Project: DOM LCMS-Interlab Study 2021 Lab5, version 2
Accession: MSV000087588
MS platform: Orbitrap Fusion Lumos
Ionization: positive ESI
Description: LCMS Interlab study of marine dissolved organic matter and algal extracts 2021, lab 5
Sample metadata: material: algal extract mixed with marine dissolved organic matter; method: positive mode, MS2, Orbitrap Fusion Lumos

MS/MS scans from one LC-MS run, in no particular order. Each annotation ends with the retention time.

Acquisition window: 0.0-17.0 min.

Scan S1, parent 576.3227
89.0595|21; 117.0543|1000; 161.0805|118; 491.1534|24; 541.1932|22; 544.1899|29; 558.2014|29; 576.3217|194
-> Likely formula C24H46O14 ([M+NH4]+, ion C24H50NO14+). Class: Carboxylic acids and derivatives. Confidence 0.93. Observed at 5.4 min.
Structure candidates for C24H46O14 [M+NH4]+, most likely first: 0.24 O=C(O)CCOCCOCCOCCOCCOCCOCCOCCOCCOCCOCCC(=O)O | 0.22 COC(=O)COCCOCCOCCOCCOCCOCCOCCOCCOCCOCC(=O)OC | 0.54 something else
Assigned peaks: m/z 117.0543 C5H9O3+ | m/z 161.0805 C7H13O4+ | m/z 576.3217 C24H50NO14+ precursor

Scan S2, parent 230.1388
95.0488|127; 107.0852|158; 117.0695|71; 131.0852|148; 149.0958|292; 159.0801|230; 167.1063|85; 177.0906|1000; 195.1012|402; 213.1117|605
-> Likely formula C11H16O4 ([M+NH4]+, ion C11H20NO4+). Confidence 0.96. Observed at 4.5 min.
Assigned peaks: m/z 95.0488 C6H7O+ | m/z 107.0852 C8H11+ | m/z 117.0695 C9H9+ | m/z 131.0852 C10H11+ loss of CH9NO4 | m/z 149.0958 C10H13O+ loss of CH7NO3 | m/z 159.0801 C11H11O+ loss of H9NO3 | m/z 167.1063 C10H15O2+ loss of CH5NO2 | m/z 177.0906 C11H13O2+ loss of 2 H2O + NH3 | m/z 195.1012 C11H15O3+ loss of H2O + NH3 | m/z 213.1117 C11H17O4+ loss of NH3

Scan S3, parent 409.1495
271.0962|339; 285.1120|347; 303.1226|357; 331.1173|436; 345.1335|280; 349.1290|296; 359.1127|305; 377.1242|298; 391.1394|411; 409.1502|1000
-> Likely formula C20H24O9 ([M+H]+, ion C20H25O9+). Confidence 0.96. Observed at 5.3 min.
Assigned peaks: m/z 271.0962 C16H15O4+ | m/z 285.1120 C17H17O4+ | m/z 303.1226 C17H19O5+ | m/z 331.1173 C18H19O6+ loss of C2H6O3 | m/z 345.1335 C19H21O6+ loss of CH2O2 + H2O | m/z 359.1127 C19H19O7+ loss of CH6O2 | m/z 409.1502 C20H25O9+ precursor

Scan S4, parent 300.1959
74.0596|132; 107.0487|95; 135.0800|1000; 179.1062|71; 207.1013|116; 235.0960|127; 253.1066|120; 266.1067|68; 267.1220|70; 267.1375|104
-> Likely formula C19H25NO2 ([M+H]+, ion C19H26NO2+). Confidence 0.95. Observed at 5.1 min.
Assigned peaks: m/z 74.0596 C3H8NO+ | m/z 107.0487 C7H7O+ | m/z 135.0800 C9H11O+ | m/z 179.1062 C11H15O2+

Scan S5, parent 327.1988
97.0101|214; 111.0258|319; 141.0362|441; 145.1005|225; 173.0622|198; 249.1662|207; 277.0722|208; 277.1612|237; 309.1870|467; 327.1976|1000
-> Ion formula C18H31O3S+; adduct and structure open. Confidence 0.97. Observed at 4.6 min.
Assigned peaks: m/z 97.0101 C5H5S+ | m/z 111.0258 C6H7S+ | m/z 141.0362 C7H9OS+ | m/z 145.1005 C11H13+ | m/z 173.0622 C8H13O2S+ | m/z 249.1662 C16H25S+ loss of C2H6O3 | m/z 277.1612 C17H25OS+ loss of CH6O2 | m/z 309.1870 C18H29O2S+ loss of H2O | m/z 327.1976 C18H31O3S+ precursor

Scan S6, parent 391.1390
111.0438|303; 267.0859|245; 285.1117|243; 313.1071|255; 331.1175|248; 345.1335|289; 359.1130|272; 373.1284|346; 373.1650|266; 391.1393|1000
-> Ion formula C20H23O8+; adduct and structure open. Confidence 0.99. Observed at 5.3 min.
Assigned peaks: m/z 111.0438 C6H7O2+ | m/z 267.0859 C13H15O6+ | m/z 285.1117 C17H17O4+ | m/z 313.1071 C18H17O5+ loss of C2H6O3 | m/z 331.1175 C18H19O6+ loss of C2H4O2 | m/z 345.1335 C19H21O6+ loss of CH2O2 | m/z 373.1284 C20H21O7+ loss of H2O | m/z 391.1393 C20H23O8+ precursor

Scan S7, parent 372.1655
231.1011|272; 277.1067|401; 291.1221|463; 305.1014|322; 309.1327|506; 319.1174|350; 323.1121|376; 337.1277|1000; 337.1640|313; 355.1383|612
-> Likely formula C17H22O8 ([M+NH4]+, ion C17H26NO8+). Confidence 0.97. Observed at 4.9 min.
Assigned peaks: m/z 231.1011 C14H15O3+ | m/z 277.1067 C15H17O5+ loss of C2H9NO3 | m/z 291.1221 C16H19O5+ loss of CH7NO3 | m/z 305.1014 C16H17O6+ loss of CH9NO2 | m/z 309.1327 C16H21O6+ loss of CH5NO2 | m/z 319.1174 C17H19O6+ loss of 2 H2O + NH3 | m/z 323.1121 C16H19O7+ loss of CH7NO | m/z 337.1277 C17H21O7+ loss of H2O + NH3 | m/z 355.1383 C17H23O8+ loss of NH3

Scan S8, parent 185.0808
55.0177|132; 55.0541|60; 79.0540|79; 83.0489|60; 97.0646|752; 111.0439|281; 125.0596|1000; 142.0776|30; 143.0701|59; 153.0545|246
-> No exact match. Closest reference: 2,6-Dimethoxy-4-methylphenol, COc1cc(C)cc(OC)c1O ([M+H]+ 169.0859), shifted by +15.9949 (+O). Formula C9H12O4, [M+H]+. The scaffold is a hypothesis. Observed at 5.3 min.
Assigned peaks: m/z 55.0177 C3H3O+ | m/z 79.0540 C6H7+ | m/z 83.0489 C5H7O+ | m/z 97.0646 C6H9O+ loss of C3H4O3 | m/z 111.0439 C6H7O2+ loss of C3H6O2 | m/z 125.0596 C7H9O2+ loss of C2H4O2 | m/z 153.0545 C8H9O3+ loss of CH4O

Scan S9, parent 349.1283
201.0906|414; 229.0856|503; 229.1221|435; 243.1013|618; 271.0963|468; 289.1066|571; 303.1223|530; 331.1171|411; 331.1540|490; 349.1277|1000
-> Ion formula C18H21O7+; adduct and structure open. Confidence 1.00. Observed at 5.0 min.
Assigned peaks: m/z 201.0906 C13H13O2+ | m/z 229.0856 C14H13O3+ | m/z 229.1221 C15H17O2+ | m/z 243.1013 C15H15O3+ | m/z 271.0963 C16H15O4+ loss of C2H6O3 | m/z 289.1066 C16H17O5+ loss of C2H4O2 | m/z 303.1223 C17H19O5+ loss of CH2O2 | m/z 331.1171 C18H19O6+ loss of H2O | m/z 349.1277 C18H21O7+ precursor

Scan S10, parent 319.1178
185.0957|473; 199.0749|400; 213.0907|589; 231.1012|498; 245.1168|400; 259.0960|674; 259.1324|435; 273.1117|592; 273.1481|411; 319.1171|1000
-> Ion formula C17H19O6+; adduct and structure open. Confidence 1.00. Observed at 5.3 min.
Assigned peaks: m/z 185.0957 C13H13O+ | m/z 199.0749 C13H11O2+ | m/z 213.0907 C14H13O2+ | m/z 231.1012 C14H15O3+ loss of C3H4O3 | m/z 245.1168 C15H17O3+ loss of C2H2O3 | m/z 259.0960 C15H15O4+ loss of C2H4O2 | m/z 273.1117 C16H17O4+ loss of CH2O2 | m/z 319.1171 C17H19O6+ precursor

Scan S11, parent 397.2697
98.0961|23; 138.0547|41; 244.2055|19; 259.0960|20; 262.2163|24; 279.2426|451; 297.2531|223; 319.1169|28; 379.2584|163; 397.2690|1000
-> Ion formula probably C21H37N2O5+. Confidence 0.57. Observed at 5.3 min.
Assigned peaks: m/z 98.0961 C6H12N+ | m/z 138.0547 C7H8NO2+ | m/z 244.2055 C17H26N+ | m/z 262.2163 C17H28NO+ | m/z 279.2426 C17H31N2O+ | m/z 297.2531 C17H33N2O2+ | m/z 379.2584 C21H35N2O4+ loss of H2O | m/z 397.2690 C21H37N2O5+ precursor

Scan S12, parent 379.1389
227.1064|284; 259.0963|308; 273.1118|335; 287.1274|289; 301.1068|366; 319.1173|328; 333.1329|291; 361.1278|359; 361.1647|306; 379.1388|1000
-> Ion formula C19H23O8+; adduct and structure open. Confidence 1.00. Observed at 5.4 min.
Assigned peaks: m/z 227.1064 C15H15O2+ | m/z 259.0963 C15H15O4+ | m/z 273.1118 C16H17O4+ | m/z 287.1274 C17H19O4+ loss of C2H4O4 | m/z 301.1068 C17H17O5+ loss of C2H6O3 | m/z 319.1173 C17H19O6+ loss of C2H4O2 | m/z 333.1329 C18H21O6+ loss of CH2O2 | m/z 361.1278 C19H21O7+ loss of H2O | m/z 379.1388 C19H23O8+ precursor

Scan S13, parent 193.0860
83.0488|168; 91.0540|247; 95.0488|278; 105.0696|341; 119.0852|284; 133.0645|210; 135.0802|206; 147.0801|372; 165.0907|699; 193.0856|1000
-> Ion formula C11H13O3+; adduct and structure open. Confidence 1.00. Observed at 5.1 min.
Assigned peaks: m/z 83.0488 C5H7O+ | m/z 91.0540 C7H7+ | m/z 95.0488 C6H7O+ loss of C5H6O2 | m/z 105.0696 C8H9+ loss of C3H4O3 | m/z 119.0852 C9H11+ loss of C2H2O3 | m/z 133.0645 C9H9O+ loss of C2H4O2 | m/z 135.0802 C9H11O+ loss of C2H2O2 | m/z 147.0801 C10H11O+ loss of CH2O2 | m/z 165.0907 C10H13O2+ loss of CO | m/z 193.0856 C11H13O3+ precursor

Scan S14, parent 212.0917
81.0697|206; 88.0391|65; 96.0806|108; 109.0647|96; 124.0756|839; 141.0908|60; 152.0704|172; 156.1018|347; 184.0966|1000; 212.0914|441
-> Ion formula C10H14NO4+; adduct and structure open. Confidence 0.99. Observed at 4.6 min.
Assigned peaks: m/z 81.0697 C6H9+ | m/z 88.0391 C3H6NO2+ | m/z 96.0806 C6H10N+ | m/z 109.0647 C7H9O+ | m/z 124.0756 C7H10NO+ loss of C3H4O3 | m/z 141.0908 C8H13O2+ loss of C2HNO2 | m/z 152.0704 C8H10NO2+ loss of C2H4O2 | m/z 156.1018 C8H14NO2+ loss of C2O2 | m/z 184.0966 C9H14NO3+ loss of CO | m/z 212.0914 C10H14NO4+ precursor

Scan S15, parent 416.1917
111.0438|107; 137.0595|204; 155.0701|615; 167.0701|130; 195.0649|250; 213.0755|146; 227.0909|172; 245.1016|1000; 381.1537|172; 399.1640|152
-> Likely formula C19H26O9 ([M+NH4]+, ion C19H30NO9+). Confidence 0.99. Observed at 5.4 min.
Assigned peaks: m/z 111.0438 C6H7O2+ | m/z 137.0595 C8H9O2+ | m/z 155.0701 C8H11O3+ | m/z 167.0701 C9H11O3+ | m/z 195.0649 C10H11O4+ | m/z 213.0755 C10H13O5+ | m/z 227.0909 C11H15O5+ | m/z 245.1016 C11H17O6+ | m/z 381.1537 C19H25O8+ loss of H2O + NH3 | m/z 399.1640 C19H27O9+ loss of NH3

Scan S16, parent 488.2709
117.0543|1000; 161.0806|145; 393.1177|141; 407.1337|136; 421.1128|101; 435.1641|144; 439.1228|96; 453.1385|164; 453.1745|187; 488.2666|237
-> Likely formula C20H38O12 ([M+NH4]+, ion C20H42NO12+). Confidence 0.95. Observed at 5.2 min.
Structure candidates for C20H38O12 [M+NH4]+, most likely first: 0.10 COC(=O)COCCOCCOCCOCCOCCOCCOCCOCC(=O)OC | 0.06 O=C(O)CCOCCOCCOCCOCCOCCOCCOCCOCCC(=O)O | 0.84 something else
Assigned peaks: m/z 117.0543 C5H9O3+ | m/z 161.0806 C7H13O4+ | m/z 488.2666 C20H42NO12+ precursor

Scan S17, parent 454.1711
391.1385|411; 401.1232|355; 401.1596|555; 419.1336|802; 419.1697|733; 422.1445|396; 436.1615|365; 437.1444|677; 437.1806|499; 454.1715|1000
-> Ion formula C21H28NO10+; adduct and structure open. Confidence 0.92. Observed at 4.9 min.
Assigned peaks: m/z 391.1385 C20H23O8+ loss of CH5NO2 | m/z 401.1232 C21H21O8+ loss of 2 H2O + NH3 | m/z 419.1336 C21H23O9+ loss of H2O + NH3 | m/z 422.1445 C20H24NO9+ loss of CH4O | m/z 437.1444 C21H25O10+ loss of NH3 | m/z 454.1715 C21H28NO10+ precursor
